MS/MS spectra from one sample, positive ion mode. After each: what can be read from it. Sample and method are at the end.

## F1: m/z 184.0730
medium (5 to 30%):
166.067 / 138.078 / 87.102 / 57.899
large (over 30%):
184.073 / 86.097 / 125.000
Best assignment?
The ion is C5H15NO4P+. Class: Organic phosphoric acids and derivatives. Estimated probability 1.00. Elutes at 14.0 min. CE 35.
Fragment ions: 184.073: C5H15NO4P+ (precursor); 125.000: C2H6O4P+ (loss of C3H9N); 86.097: C5H12N+ (loss of H3PO4)

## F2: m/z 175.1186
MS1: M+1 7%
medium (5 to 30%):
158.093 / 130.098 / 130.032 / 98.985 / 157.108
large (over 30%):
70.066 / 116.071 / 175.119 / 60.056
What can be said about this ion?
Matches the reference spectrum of Arginine. Formula C6H14N4O2, ion [M+H]+, structure C(N)(CCCN=C(N)N)C(=O)O. Compound class: Carboxylic acids and derivatives. Elutes at 14.0 min. CE 35.
Fragment ions: 175.119: C6H15N4O2+ (precursor); 158.093: C6H12N3O2+ (loss of NH3); 157.108: C6H13N4O+ (loss of H2O); 130.098: C5H12N3O+ (loss of CH3NO); 116.071: C5H10NO2+ (loss of CH5N3); 70.066: C4H8N+ (loss of C2H7N3O2)

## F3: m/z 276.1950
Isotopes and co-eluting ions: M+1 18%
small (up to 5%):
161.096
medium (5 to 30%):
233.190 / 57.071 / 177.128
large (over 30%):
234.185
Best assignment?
The ion is C17H26NO2+. Estimated probability 0.99. Elutes at 14.0 min. CE 35.
Fragment ions: 234.185: C15H24NO+ (loss of C2H2O); 233.190: C16H25O+ (loss of HNCO); 177.128: C12H17O+ (loss of C5H9NO); 57.071: C4H9+

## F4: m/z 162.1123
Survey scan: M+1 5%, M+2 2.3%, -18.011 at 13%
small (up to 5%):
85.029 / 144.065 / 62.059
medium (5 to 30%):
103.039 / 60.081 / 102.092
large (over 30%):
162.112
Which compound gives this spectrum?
The ion is C7H16NO3+. Estimated probability 1.00. Elutes at 14.1 min. CE 35.
Fragment ions: 162.112: C7H16NO3+ (precursor); 103.039: C4H7O3+ (loss of C3H9N); 102.092: C5H12NO+ (loss of C2H4O2); 85.029: C4H5O2+ (loss of C3H11NO); 60.081: C3H10N+ (loss of C4H6O3)

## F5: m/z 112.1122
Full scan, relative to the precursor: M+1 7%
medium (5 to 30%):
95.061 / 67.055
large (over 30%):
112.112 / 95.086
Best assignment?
The ion is C7H14N+. Estimated probability 1.00. Elutes at 14.2 min. CE 35.
Fragment ions: 112.112: C7H14N+ (precursor); 95.086: C7H11+ (loss of NH3); 67.055: C5H7+ (loss of C2H7N)

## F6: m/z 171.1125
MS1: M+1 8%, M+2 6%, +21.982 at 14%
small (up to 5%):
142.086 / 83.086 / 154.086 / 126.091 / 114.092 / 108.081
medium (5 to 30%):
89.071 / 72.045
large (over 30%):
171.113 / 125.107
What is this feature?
The ion is C8H15N2O2+. Estimated probability 0.99. Elutes at 14.3 min. CE 35.
Fragment ions: 171.113: C8H15N2O2+ (precursor); 154.086: C8H12NO2+ (loss of NH3); 142.086: C7H12NO2+ (loss of CH3N); 126.091: C7H12NO+ (loss of CH3NO); 125.107: C7H13N2+ (loss of CH2O2); 114.092: C6H12NO+ (loss of C2H3NO); 89.071: C3H9N2O+ (loss of C5H6O); 83.086: C6H11+ (loss of C2H4N2O2); 72.045: C3H6NO+ (loss of C5H9NO)

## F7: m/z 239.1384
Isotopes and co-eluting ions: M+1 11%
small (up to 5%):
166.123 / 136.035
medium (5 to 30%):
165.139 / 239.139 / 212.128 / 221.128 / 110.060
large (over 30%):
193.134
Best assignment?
The ion is C12H19N2O3+. Class: Carboxylic acids and derivatives. Estimated probability 0.98. Elutes at 14.3 min. CE 35.
Fragment ions: 239.139: C12H19N2O3+ (precursor); 221.128: C12H17N2O2+ (loss of H2O); 212.128: C11H18NO3+ (loss of HCN); 193.134: C11H17N2O+ (loss of CH2O2); 166.123: C10H16NO+ (loss of C2H3NO2); 165.139: C10H17N2+ (loss of C2H2O3); 110.060: C6H8NO+ (loss of C6H11NO2)
Candidates for C12H18N2O3 [M+H]+, with the chance of each: O=C(O)C1C2CNCC(C2)C2CCCC(=O)N21 0.04; 2-amino-6-(2-formyl-5-methylpyrrol-1-yl)hexanoic acid, Cc1ccc(C=O)n1CCCCC(N)C(=O)O (in silico) 0.04; O=C(O)C1CC2(CN1)CC1(CCCC1)NC2=O 0.03; none of these 0.89

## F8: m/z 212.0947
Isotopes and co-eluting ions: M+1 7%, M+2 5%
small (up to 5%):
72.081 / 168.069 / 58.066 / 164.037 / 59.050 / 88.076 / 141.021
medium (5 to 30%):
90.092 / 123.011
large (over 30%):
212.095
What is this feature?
The ion is C7H18NO4S+. Class: Organic sulfonic acids and derivatives. Estimated probability 1.00. Elutes at 14.4 min. CE 35.
Fragment ions: 212.095: C7H18NO4S+ (precursor); 168.069: C5H14NO3S+ (loss of C2H4O); 164.037: C5H10NO3S+ (loss of C2H8O); 123.011: C3H7O3S+ (loss of C4H11NO); 90.092: C4H12NO+ (loss of C3H6O3S); 88.076: C4H10NO+ (loss of C3H8O3S); 72.081: C4H10N+ (loss of C3H8O4S); 59.050: C3H7O+ (loss of C4H11NO3S); 58.066: C3H8N+ (loss of C4H10O4S)

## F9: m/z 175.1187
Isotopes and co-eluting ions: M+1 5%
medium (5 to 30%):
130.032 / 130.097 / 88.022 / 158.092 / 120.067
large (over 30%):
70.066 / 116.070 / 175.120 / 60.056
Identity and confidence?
[M+H]+ of Arginine (C6H14N4O2); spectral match. NC(N)=NCCCC(N)C(=O)O A positional isomer or stereoisomer could give the same spectrum. (Organic acids and derivatives > Carboxylic acids and derivatives). Elutes at 14.4 min. CE 35.
Fragment ions: 175.120: C6H15N4O2+ (precursor); 158.092: C6H12N3O2+ (loss of NH3); 130.097: C5H12N3O+ (loss of CH3NO); 116.070: C5H10NO2+ (loss of CH5N3); 70.066: C4H8N+ (loss of C2H7N3O2)

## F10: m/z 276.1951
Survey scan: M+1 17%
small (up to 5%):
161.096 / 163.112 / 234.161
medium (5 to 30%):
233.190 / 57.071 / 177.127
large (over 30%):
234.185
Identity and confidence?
The ion is C17H26NO2+. Estimated probability 0.99. Elutes at 14.4 min. CE 35.
Fragment ions: 234.185: C15H24NO+ (loss of C2H2O); 233.190: C16H25O+ (loss of HNCO); 177.127: C12H17O+ (loss of C5H9NO); 161.096: C11H13O+ (loss of C6H13NO); 57.071: C4H9+

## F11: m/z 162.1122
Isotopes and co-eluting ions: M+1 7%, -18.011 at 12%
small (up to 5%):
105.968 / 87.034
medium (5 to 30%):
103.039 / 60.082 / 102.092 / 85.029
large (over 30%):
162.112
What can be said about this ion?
The ion is C7H16NO3+. Estimated probability 1.00. Elutes at 14.5 min. CE 35.
Fragment ions: 162.112: C7H16NO3+ (precursor); 103.039: C4H7O3+ (loss of C3H9N); 102.092: C5H12NO+ (loss of C2H4O2); 85.029: C4H5O2+ (loss of C3H11NO); 60.082: C3H10N+ (loss of C4H6O3)

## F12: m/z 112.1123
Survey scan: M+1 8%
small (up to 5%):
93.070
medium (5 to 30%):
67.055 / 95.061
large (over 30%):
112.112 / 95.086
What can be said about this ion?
The ion is C7H14N+. Estimated probability 1.00. Elutes at 14.6 min. CE 35.
Fragment ions: 112.112: C7H14N+ (precursor); 95.086: C7H11+ (loss of NH3); 67.055: C5H7+ (loss of C2H7N)

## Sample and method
Organism: Mus musculus
MS platform: Thermo Q Exactive Orbitrap
Preparation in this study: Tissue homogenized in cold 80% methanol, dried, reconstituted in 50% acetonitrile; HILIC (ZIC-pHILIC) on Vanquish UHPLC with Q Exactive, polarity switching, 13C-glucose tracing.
Run details: genotype: wild type; method: HILIC, polarity switching, 13C-glucose tracing; material: placenta; chromatography: HILIC; SeQuant ZIC-HILIC (150 x 2.1mm,5um)
Study: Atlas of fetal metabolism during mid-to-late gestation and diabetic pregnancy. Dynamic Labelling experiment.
